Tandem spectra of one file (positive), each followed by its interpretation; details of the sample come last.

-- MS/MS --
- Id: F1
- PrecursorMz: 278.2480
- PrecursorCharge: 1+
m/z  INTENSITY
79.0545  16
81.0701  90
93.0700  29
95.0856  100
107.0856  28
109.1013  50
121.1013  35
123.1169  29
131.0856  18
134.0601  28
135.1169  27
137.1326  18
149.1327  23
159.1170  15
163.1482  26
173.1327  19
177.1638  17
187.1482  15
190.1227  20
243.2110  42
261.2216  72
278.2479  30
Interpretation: The ion is C18H32NO+. Estimated probability 0.96. tR 10.4 min.
Peaks:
  278.2479 C18H32NO+ precursor
  261.2216 C18H29O+
  243.2110 C18H27+
  177.1638 C13H21+
  163.1482 C12H19+
  149.1327 C11H17+
  137.1326 C10H17+
  135.1169 C10H15+
  131.0856 C10H11+
  123.1169 C9H15+
  121.1013 C9H13+
  109.1013 C8H13+
  107.0856 C8H11+
  95.0856 C7H11+
  93.0700 C7H9+
  81.0701 C6H9+
  79.0545 C6H7+

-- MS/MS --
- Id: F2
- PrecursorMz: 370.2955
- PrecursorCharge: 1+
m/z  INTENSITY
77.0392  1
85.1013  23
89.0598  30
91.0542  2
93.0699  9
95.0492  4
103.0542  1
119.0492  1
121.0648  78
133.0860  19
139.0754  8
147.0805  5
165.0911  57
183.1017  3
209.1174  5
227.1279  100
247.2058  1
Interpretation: C21H40NO4+; most likely C21H36O4 as [M+NH4]+. No structure assigned. Likely class: Phenol ethers. Estimated probability 0.99. tR 10.8 min.
Peaks:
  227.1279 C12H19O4+
  165.0911 C10H13O2+
  147.0805 C10H11O+
  139.0754 C8H11O2+
  121.0648 C8H9O+
  95.0492 C6H7O+
  93.0699 C7H9+
  85.1013 C6H13+
Structure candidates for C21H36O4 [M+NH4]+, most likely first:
  CCCCCCC(C)(C)c1ccc(OCCOCCOCCO)cc1 (29%)
  not listed (71%)

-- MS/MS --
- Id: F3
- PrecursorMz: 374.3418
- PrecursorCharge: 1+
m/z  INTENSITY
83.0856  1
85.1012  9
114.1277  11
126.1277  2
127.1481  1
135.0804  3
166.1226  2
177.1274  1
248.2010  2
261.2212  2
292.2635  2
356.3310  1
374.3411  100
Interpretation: C25H44NO+; most likely C25H43NO as [M+H]+. No structure assigned. Likely class: Benzene and substituted derivatives. Estimated probability 0.94. tR 9.8 min.
Peaks:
  374.3411 C25H44NO+ precursor
  356.3310 C25H42N+
  292.2635 C19H34NO+
  261.2212 C18H29O+
  248.2010 C16H26NO+
  177.1274 C12H17O+
  166.1226 C10H16NO+
  135.0804 C9H11O+
  127.1481 C9H19+
  126.1277 C8H16N+
  114.1277 C7H16N+
  85.1012 C6H13+
  83.0856 C6H11+

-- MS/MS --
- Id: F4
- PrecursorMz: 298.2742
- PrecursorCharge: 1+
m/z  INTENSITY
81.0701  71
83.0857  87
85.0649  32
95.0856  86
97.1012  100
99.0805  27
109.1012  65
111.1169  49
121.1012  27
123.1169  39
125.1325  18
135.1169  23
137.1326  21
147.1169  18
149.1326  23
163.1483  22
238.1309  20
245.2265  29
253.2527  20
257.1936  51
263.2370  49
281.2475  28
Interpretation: The ion is C18H36NO2+. Likely class: Fatty Acyls. Estimated probability 1.00. tR 10.4 min.
Peaks:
  281.2475 C18H33O2+
  263.2370 C18H31O+
  253.2527 C17H33O+
  245.2265 C18H29+
  163.1483 C12H19+
  149.1326 C11H17+
  147.1169 C11H15+
  137.1326 C10H17+
  135.1169 C10H15+
  125.1325 C9H17+
  123.1169 C9H15+
  121.1012 C9H13+
  111.1169 C8H15+
  109.1012 C8H13+
  99.0805 C6H11O+
  97.1012 C7H13+
  95.0856 C7H11+
  85.0649 C5H9O+
  83.0857 C6H11+
  81.0701 C6H9+

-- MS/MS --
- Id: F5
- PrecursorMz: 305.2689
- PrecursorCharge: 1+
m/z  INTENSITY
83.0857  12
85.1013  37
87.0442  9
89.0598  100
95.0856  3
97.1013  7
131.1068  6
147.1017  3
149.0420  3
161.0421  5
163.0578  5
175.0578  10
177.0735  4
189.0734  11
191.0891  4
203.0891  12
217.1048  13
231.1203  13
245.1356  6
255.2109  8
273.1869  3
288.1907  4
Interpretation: C17H37O4+; most likely C17H36O4 as [M+H]+. No structure assigned. Likely class: Organooxygen compounds. Estimated probability 0.97. tR 10.7 min.
Peaks:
  131.1068 C7H15O2+
  97.1013 C7H13+
  87.0442 C4H7O2+
  85.1013 C6H13+
  83.0857 C6H11+

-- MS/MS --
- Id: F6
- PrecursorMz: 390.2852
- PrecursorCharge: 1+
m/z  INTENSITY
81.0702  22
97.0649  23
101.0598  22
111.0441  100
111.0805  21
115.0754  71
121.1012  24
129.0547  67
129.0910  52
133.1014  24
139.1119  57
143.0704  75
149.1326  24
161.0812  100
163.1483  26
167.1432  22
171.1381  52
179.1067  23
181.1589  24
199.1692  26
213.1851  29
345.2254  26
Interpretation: C20H40NO6+; most likely C20H36O6 as [M+NH4]+. No structure assigned. Likely class: Fatty Acyls. Estimated probability 0.95. tR 10.9 min.
Peaks:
  213.1851 C13H25O2+
  199.1692 C12H23O2+
  181.1589 C12H21O+
  179.1067 C11H15O2+
  171.1381 C10H19O2+
  167.1432 C11H19O+
  163.1483 C12H19+
  161.0812 C7H13O4+
  149.1326 C11H17+
  143.0704 C7H11O3+
  139.1119 C9H15O+
  133.1014 C10H13+
  129.0910 C7H13O2+
  129.0547 C6H9O3+
  121.1012 C9H13+
  115.0754 C6H11O2+
  111.0805 C7H11O+
  111.0441 C6H7O2+
  101.0598 C5H9O2+
  97.0649 C6H9O+
  81.0702 C6H9+

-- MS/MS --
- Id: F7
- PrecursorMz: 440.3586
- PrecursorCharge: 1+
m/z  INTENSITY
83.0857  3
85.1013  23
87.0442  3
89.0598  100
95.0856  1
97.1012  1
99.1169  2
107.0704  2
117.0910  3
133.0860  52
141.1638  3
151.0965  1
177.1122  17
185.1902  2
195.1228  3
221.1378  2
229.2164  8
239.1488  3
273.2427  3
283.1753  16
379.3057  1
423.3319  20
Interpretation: C22H50NO7+; most likely C22H46O7 as [M+NH4]+. No structure assigned. Likely class: Organooxygen compounds. Estimated probability 1.00. tR 10.4 min.
Peaks:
  423.3319 C22H47O7+
  283.1753 C12H27O7+
  229.2164 C14H29O2+
  177.1122 C8H17O4+
  133.0860 C6H13O3+
  89.0598 C4H9O2+
  85.1013 C6H13+
Structure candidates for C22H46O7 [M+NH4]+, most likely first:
  CCCCCCCCCCOCCOCCOCCOCCOCCOCCO (45%)
  CC(C)CCCCCCCOCCOCCOCCOCCOCCOCCO (6%)
  not listed (49%)

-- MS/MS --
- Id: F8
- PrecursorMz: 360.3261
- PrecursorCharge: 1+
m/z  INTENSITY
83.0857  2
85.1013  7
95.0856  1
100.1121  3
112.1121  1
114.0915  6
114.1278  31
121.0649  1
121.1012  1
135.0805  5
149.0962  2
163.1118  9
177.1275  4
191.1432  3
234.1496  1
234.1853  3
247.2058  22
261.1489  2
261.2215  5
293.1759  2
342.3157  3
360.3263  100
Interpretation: C24H42NO+; most likely C24H41NO as [M+H]+. No structure assigned. Estimated probability 0.73. tR 9.8 min.
Peaks:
  360.3263 C24H42NO+ precursor
  342.3157 C24H40N+
  261.2215 C18H29O+
  247.2058 C17H27O+
  234.1853 C15H24NO+
  191.1432 C13H19O+
  177.1275 C12H17O+
  163.1118 C11H15O+
  149.0962 C10H13O+
  135.0805 C9H11O+
  114.1278 C7H16N+
  114.0915 C6H12NO+
  100.1121 C6H14N+
  85.1013 C6H13+
  83.0857 C6H11+

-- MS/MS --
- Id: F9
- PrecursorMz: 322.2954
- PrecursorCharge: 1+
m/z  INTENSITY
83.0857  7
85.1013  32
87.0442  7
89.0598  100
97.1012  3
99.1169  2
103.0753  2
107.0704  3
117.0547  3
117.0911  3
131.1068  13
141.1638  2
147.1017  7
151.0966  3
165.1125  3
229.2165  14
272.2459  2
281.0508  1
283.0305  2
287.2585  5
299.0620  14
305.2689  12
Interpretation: C17H40NO4+; most likely C17H36O4 as [M+NH4]+. No structure assigned. Likely class: Organooxygen compounds. Estimated probability 0.98. tR 10.7 min.
Peaks:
  305.2689 C17H37O4+
  287.2585 C17H35O3+
  229.2165 C14H29O2+
  147.1017 C7H15O3+
  131.1068 C7H15O2+
  87.0442 C4H7O2+
  85.1013 C6H13+
  83.0857 C6H11+
Structure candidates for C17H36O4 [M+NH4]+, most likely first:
  CCCCCCCCCCOCCOCCOCC(C)O (in silico) (16%)
  not listed (84%)

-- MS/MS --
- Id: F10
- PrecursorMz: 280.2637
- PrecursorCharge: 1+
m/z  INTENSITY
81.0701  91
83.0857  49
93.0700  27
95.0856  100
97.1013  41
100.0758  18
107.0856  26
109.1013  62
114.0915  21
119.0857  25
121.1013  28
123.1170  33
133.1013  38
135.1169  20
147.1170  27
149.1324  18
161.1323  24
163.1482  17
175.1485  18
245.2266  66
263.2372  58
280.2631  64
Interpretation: The ion is C18H34NO+. Likely class: Fatty Acyls. Estimated probability 0.99. tR 10.8 min.
Peaks:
  280.2631 C18H34NO+ precursor
  263.2372 C18H31O+
  245.2266 C18H29+
  163.1482 C12H19+
  149.1324 C11H17+
  147.1170 C11H15+
  135.1169 C10H15+
  133.1013 C10H13+
  123.1170 C9H15+
  121.1013 C9H13+
  119.0857 C9H11+
  114.0915 C6H12NO+
  109.1013 C8H13+
  107.0856 C8H11+
  100.0758 C5H10NO+
  97.1013 C7H13+
  95.0856 C7H11+
  93.0700 C7H9+
  83.0857 C6H11+
  81.0701 C6H9+

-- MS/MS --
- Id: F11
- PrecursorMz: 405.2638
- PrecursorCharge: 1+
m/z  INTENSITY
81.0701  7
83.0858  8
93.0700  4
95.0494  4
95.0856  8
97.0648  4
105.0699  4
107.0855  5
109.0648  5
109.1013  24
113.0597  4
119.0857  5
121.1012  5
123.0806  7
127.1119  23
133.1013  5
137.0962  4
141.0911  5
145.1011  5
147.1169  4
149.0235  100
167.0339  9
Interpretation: C24H37O5+; most likely C24H36O5 as [M+H]+. No structure assigned. Estimated probability 0.93. tR 10.5 min.
Peaks:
  167.0339 C8H7O4+
  149.0235 C8H5O3+
  145.1011 C11H13+
  141.0911 C8H13O2+
  137.0962 C9H13O+
  133.1013 C10H13+
  127.1119 C8H15O+
  123.0806 C8H11O+
  121.1012 C9H13+
  119.0857 C9H11+
  113.0597 C6H9O2+
  109.1013 C8H13+
  109.0648 C7H9O+
  107.0855 C8H11+
  105.0699 C8H9+
  97.0648 C6H9O+
  95.0856 C7H11+
  95.0494 C6H7O+
  93.0700 C7H9+
  83.0858 C6H11+
  81.0701 C6H9+
Structure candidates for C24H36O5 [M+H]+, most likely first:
  2-O-octanoyl 1-O-octyl benzene-1,2-dicarboxylate, CCCCCCCCOC(=O)c1ccccc1C(=O)OC(=O)CCCCCCC (7%)
  CCCCC(CC)COC(=O)c1ccccc1C(=O)OCC(CC)CCC(C)=O (in silico) (5%)
  CCCCCCCCOC(=O)c1ccccc1C(=O)OCCCCCCCC=O (in silico) (3%)
  not listed (85%)

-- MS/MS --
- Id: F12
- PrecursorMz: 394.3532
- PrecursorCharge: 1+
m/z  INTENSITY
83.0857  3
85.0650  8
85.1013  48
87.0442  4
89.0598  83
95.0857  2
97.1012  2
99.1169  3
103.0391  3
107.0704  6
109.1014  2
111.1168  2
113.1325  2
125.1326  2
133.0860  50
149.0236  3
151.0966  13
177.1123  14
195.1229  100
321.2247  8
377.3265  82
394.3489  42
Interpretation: C21H48NO5+; most likely C21H44O5 as [M+NH4]+. No structure assigned. Estimated probability 0.99. tR 10.9 min.
Peaks:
  394.3489 C21H48NO5+ precursor
  377.3265 C21H45O5+
  195.1229 C8H19O5+
  151.0966 C6H15O4+
  107.0704 C4H11O3+
  87.0442 C4H7O2+
  85.1013 C6H13+
  85.0650 C5H9O+
Structure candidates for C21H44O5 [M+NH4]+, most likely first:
  2-[2-[2-(2-tridecoxyethoxy)ethoxy]ethoxy]ethanol, CCCCCCCCCCCCCOCCOCCOCCOCCO (39%)
  2-[2-[2-[2-(11-methyldodecoxy)ethoxy]ethoxy]ethoxy]ethanol, CC(C)CCCCCCCCCCOCCOCCOCCOCCO (11%)
  CCCCCCCCCC(C)CCOCCOCCOCCOCCO (in silico) (3%)
  not listed (47%)

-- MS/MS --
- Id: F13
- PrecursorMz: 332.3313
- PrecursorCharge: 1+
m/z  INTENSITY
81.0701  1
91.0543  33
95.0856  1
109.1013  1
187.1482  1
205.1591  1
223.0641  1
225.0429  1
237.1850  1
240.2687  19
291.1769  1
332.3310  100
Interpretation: [M]+ of C23H42N: Benzyl-dimethyl-tetradecylammonium, CCCCCCCCCCCCCC[N+](C)(C)Cc1ccccc1, or an isomer much like it. Likely class: Benzene and substituted derivatives. Estimated probability 0.97. tR 10.2 min.
Peaks:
  332.3310 C23H42N+ precursor
  240.2687 C16H34N+
  91.0543 C7H7+
Structure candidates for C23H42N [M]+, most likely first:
  Benzyl-dimethyl-tetradecylammonium, CCCCCCCCCCCCCC[N+](C)(C)Cc1ccccc1 (97%)
  not listed (3%)

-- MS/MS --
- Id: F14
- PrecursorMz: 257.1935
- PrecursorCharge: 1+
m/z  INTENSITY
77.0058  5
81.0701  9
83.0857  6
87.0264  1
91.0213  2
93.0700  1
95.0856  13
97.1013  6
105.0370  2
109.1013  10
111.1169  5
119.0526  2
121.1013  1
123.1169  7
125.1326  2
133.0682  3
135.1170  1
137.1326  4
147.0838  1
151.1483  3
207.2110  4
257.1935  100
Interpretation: C15H29OS+; most likely C15H28OS as [M+H]+. No structure assigned. Estimated probability 0.90. tR 10.3 min.
Peaks:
  257.1935 C15H29OS+ precursor
  207.2110 C15H27+
  151.1483 C11H19+
  147.0838 C7H15OS+
  137.1326 C10H17+
  135.1170 C10H15+
  133.0682 C6H13OS+
  125.1326 C9H17+
  123.1169 C9H15+
  121.1013 C9H13+
  119.0526 C5H11OS+
  111.1169 C8H15+
  109.1013 C8H13+
  105.0370 C4H9OS+
  97.1013 C7H13+
  95.0856 C7H11+
  93.0700 C7H9+
  91.0213 C3H7OS+
  87.0264 C4H7S+
  83.0857 C6H11+
  81.0701 C6H9+
  77.0058 C2H5OS+

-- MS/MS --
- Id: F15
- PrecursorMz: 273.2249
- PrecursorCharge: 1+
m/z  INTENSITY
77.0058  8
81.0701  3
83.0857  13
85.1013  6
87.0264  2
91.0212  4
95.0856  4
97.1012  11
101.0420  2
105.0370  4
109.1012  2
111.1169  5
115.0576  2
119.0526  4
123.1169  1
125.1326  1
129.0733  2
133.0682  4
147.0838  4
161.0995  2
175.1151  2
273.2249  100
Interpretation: C16H33OS+; most likely C16H32OS as [M+H]+. No structure assigned. Estimated probability 0.90. tR 10.7 min.
Peaks:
  273.2249 C16H33OS+ precursor
  175.1151 C9H19OS+
  161.0995 C8H17OS+
  147.0838 C7H15OS+
  133.0682 C6H13OS+
  129.0733 C7H13S+
  125.1326 C9H17+
  123.1169 C9H15+
  119.0526 C5H11OS+
  115.0576 C6H11S+
  111.1169 C8H15+
  109.1012 C8H13+
  105.0370 C4H9OS+
  101.0420 C5H9S+
  97.1012 C7H13+
  95.0856 C7H11+
  91.0212 C3H7OS+
  87.0264 C4H7S+
  85.1013 C6H13+
  83.0857 C6H11+
  81.0701 C6H9+
  77.0058 C2H5OS+

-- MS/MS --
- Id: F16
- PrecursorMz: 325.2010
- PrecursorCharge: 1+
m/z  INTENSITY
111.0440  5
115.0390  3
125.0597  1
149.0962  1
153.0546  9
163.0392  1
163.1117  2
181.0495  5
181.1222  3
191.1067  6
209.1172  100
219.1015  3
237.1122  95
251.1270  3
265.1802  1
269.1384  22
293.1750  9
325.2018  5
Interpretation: Tentative composition C18H29O5+. Estimated probability 0.84. tR 10.2 min.
Peaks:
  325.2018 C18H29O5+ precursor
  293.1750 C17H25O4+
  269.1384 C14H21O5+
  237.1122 C13H17O4+
  209.1172 C12H17O3+
  191.1067 C12H15O2+
  181.0495 C9H9O4+
  153.0546 C8H9O3+
  111.0440 C6H7O2+

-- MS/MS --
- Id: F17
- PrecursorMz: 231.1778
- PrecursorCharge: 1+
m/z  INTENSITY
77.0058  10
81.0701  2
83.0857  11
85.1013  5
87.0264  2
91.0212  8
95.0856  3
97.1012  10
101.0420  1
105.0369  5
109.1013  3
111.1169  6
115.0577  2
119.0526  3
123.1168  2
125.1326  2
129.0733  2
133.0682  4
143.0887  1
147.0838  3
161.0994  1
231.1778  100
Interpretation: C13H27OS+; most likely C13H26OS as [M+H]+. No structure assigned. Estimated probability 0.96. tR 9.8 min.
Peaks:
  231.1778 C13H27OS+ precursor
  161.0994 C8H17OS+
  147.0838 C7H15OS+
  143.0887 C8H15S+
  133.0682 C6H13OS+
  129.0733 C7H13S+
  125.1326 C9H17+
  123.1168 C9H15+
  119.0526 C5H11OS+
  115.0577 C6H11S+
  111.1169 C8H15+
  109.1013 C8H13+
  105.0369 C4H9OS+
  101.0420 C5H9S+
  97.1012 C7H13+
  95.0856 C7H11+
  91.0212 C3H7OS+
  87.0264 C4H7S+
  85.1013 C6H13+
  83.0857 C6H11+
  81.0701 C6H9+
  77.0058 C2H5OS+

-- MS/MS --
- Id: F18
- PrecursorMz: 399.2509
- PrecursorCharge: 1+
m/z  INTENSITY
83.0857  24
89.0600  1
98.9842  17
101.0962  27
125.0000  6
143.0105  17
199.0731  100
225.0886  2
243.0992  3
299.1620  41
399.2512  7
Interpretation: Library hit: Tri(butoxyethyl)phosphate; C18H39O7P; [M+H]+; CCCCOCCOP(=O)(OCCOCCCC)OCCOCCCC. No standard was run, so an isomer is possible. tR 10.5 min.
Peaks:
  399.2512 C18H40O7P+ precursor
  299.1620 C12H28O6P+
  243.0992 C8H20O6P+
  225.0886 C8H18O5P+
  199.0731 C6H16O5P+
  143.0105 C2H8O5P+
  125.0000 C2H6O4P+
  101.0962 C6H13O+
  98.9842 H4O4P+
  83.0857 C6H11+

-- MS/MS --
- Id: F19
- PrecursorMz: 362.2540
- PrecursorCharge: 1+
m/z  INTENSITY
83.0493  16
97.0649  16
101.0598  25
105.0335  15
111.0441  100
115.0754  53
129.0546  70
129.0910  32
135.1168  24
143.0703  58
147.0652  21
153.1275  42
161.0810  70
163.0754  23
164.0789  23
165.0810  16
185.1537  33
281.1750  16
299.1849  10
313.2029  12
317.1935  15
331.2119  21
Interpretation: C18H36NO6+; most likely C18H32O6 as [M+NH4]+. No structure assigned. Likely class: Fatty Acyls. Estimated probability 0.97. tR 10.5 min.
Peaks:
  331.2119 C17H31O6+
  299.1849 C16H27O5+
  281.1750 C16H25O4+
  185.1537 C11H21O2+
  163.0754 C10H11O2+
  161.0810 C7H13O4+
  153.1275 C10H17O+
  147.0652 C6H11O4+
  143.0703 C7H11O3+
  135.1168 C10H15+
  129.0910 C7H13O2+
  129.0546 C6H9O3+
  115.0754 C6H11O2+
  111.0441 C6H7O2+
  105.0335 C7H5O+
  101.0598 C5H9O2+
  97.0649 C6H9O+
  83.0493 C5H7O+

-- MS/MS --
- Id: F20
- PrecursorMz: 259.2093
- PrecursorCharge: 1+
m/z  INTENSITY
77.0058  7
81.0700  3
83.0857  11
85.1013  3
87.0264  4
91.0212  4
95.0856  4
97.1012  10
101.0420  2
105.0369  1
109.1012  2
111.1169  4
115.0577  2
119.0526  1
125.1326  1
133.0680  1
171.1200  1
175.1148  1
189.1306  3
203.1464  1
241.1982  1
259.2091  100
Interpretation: C15H31OS+; most likely C15H30OS as [M+H]+. No structure assigned. Estimated probability 0.92. tR 10.7 min.
Peaks:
  259.2091 C15H31OS+ precursor
  241.1982 C15H29S+
  203.1464 C11H23OS+
  189.1306 C10H21OS+
  175.1148 C9H19OS+
  171.1200 C10H19S+
  133.0680 C6H13OS+
  125.1326 C9H17+
  119.0526 C5H11OS+
  115.0577 C6H11S+
  111.1169 C8H15+
  109.1012 C8H13+
  105.0369 C4H9OS+
  101.0420 C5H9S+
  97.1012 C7H13+
  95.0856 C7H11+
  91.0212 C3H7OS+
  87.0264 C4H7S+
  85.1013 C6H13+
  83.0857 C6H11+
  81.0700 C6H9+
  77.0058 C2H5OS+

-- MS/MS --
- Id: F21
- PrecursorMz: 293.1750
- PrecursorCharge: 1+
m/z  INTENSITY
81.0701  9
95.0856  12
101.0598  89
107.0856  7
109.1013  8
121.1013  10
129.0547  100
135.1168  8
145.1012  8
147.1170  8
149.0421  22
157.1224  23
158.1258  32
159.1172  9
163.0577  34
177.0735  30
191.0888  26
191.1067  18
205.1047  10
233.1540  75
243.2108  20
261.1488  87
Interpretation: C17H25O4+; most likely C17H24O4 as [M+H]+. No structure assigned. Estimated probability 0.93. tR 10.7 min.
Peaks:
  261.1488 C16H21O3+
  233.1540 C15H21O2+
  191.1067 C12H15O2+
  159.1172 C12H15+
  157.1224 C9H17O2+
  147.1170 C11H15+
  145.1012 C11H13+
  135.1168 C10H15+
  129.0547 C6H9O3+
  121.1013 C9H13+
  109.1013 C8H13+
  107.0856 C8H11+
  101.0598 C5H9O2+
  95.0856 C7H11+
  81.0701 C6H9+
Structure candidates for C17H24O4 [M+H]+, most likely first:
  COC(=O)CCCC(=O)c1cc(C(C)C)c(OC)cc1C (11%)
  methyl 5-(4-ethoxy-2,3,6-trimethylphenyl)-5-oxopentanoate, CCOc1cc(C)c(C(=O)CCCC(=O)OC)c(C)c1C (6%)
  not listed (83%)

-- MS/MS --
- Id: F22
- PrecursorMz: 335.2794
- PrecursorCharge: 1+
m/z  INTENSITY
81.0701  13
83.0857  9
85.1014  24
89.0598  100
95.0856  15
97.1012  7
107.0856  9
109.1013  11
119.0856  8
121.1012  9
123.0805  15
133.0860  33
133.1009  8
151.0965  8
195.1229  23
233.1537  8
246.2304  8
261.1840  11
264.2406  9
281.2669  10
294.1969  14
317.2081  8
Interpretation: C18H39O5+; most likely C18H38O5 as [M+H]+. No structure assigned. Likely class: Organooxygen compounds. Estimated probability 0.94. tR 10.5 min.
Peaks:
  195.1229 C8H19O5+
  151.0965 C6H15O4+
  133.1009 C10H13+
  123.0805 C8H11O+
  121.1012 C9H13+
  119.0856 C9H11+
  109.1013 C8H13+
  107.0856 C8H11+
  97.1012 C7H13+
  95.0856 C7H11+
  85.1014 C6H13+
  83.0857 C6H11+
  81.0701 C6H9+
Structure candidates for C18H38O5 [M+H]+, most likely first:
  2-[2-[2-(2-decoxyethoxy)ethoxy]ethoxy]ethanol, CCCCCCCCCCOCCOCCOCCOCCO (30%)
  2-[2-[2-[2-(3-methylnonoxy)ethoxy]ethoxy]ethoxy]ethanol, CCCCCCC(C)CCOCCOCCOCCOCCO (7%)
  2-[2-[2-[2-(8-methylnonoxy)ethoxy]ethoxy]ethoxy]ethanol, CC(C)CCCCCCCOCCOCCOCCOCCO (6%)
  2-[2-[2-[2-(7-methylnonoxy)ethoxy]ethoxy]ethoxy]ethanol, CCC(C)CCCCCCOCCOCCOCCOCCO (3%)
  not listed (54%)

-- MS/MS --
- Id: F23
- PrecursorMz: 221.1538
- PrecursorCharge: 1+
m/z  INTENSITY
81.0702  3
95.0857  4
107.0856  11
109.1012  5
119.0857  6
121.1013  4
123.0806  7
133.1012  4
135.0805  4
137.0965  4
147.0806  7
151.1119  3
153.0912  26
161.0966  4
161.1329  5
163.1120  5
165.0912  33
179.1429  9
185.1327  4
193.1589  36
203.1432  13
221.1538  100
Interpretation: C14H21O2+; most likely C14H20O2 as [M+H]+. No structure assigned. Estimated probability 0.95. tR 10.6 min.
Peaks:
  221.1538 C14H21O2+ precursor
  203.1432 C14H19O+
  193.1589 C13H21O+
  185.1327 C14H17+
  179.1429 C12H19O+
  165.0912 C10H13O2+
  163.1120 C11H15O+
  161.1329 C12H17+
  161.0966 C11H13O+
  153.0912 C9H13O2+
  151.1119 C10H15O+
  147.0806 C10H11O+
  137.0965 C9H13O+
  135.0805 C9H11O+
  133.1012 C10H13+
  123.0806 C8H11O+
  121.1013 C9H13+
  119.0857 C9H11+
  109.1012 C8H13+
  107.0856 C8H11+
  95.0857 C7H11+
  81.0702 C6H9+

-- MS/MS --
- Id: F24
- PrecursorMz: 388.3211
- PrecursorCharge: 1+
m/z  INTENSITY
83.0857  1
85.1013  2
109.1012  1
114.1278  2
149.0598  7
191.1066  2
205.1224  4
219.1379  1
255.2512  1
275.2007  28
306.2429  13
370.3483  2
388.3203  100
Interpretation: The ion is C25H42NO2+. Estimated probability 0.99. tR 9.7 min.
Peaks:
  388.3203 C25H42NO2+ precursor
  306.2429 C19H32NO2+
  275.2007 C18H27O2+
  205.1224 C13H17O2+
  191.1066 C12H15O2+
  149.0598 C9H9O2+
  114.1278 C7H16N+
  85.1013 C6H13+
  83.0857 C6H11+

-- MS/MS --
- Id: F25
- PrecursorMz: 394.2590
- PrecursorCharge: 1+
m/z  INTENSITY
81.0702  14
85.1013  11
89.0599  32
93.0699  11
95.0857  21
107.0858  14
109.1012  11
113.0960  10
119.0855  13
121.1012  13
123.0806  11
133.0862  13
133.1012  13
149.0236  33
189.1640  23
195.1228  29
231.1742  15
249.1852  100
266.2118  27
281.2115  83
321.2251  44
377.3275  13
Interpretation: The ion is C22H36NO5+. Estimated probability 0.96. tR 10.8 min.
Peaks:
  281.2115 C17H29O3+
  266.2118 C16H28NO2+
  249.1852 C16H25O2+
  231.1742 C16H23O+
  195.1228 C8H19O5+
  189.1640 C14H21+
  149.0236 C8H5O3+
  133.1012 C10H13+
  123.0806 C8H11O+
  121.1012 C9H13+
  119.0855 C9H11+
  113.0960 C7H13O+
  109.1012 C8H13+
  107.0858 C8H11+
  95.0857 C7H11+
  93.0699 C7H9+
  85.1013 C6H13+
  81.0702 C6H9+

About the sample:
Source given for the study: environmental samples
Instrument: Q Exactive
Preparation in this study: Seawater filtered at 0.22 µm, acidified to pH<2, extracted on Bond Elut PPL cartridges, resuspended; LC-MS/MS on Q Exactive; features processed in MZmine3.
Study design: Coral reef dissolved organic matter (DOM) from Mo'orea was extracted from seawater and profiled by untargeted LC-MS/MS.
Setting: coral reef, Mo'orea
Method: Q Exactive LC-MS/MS, PPL extract
Material: seawater DOM (PPL extract)
Project: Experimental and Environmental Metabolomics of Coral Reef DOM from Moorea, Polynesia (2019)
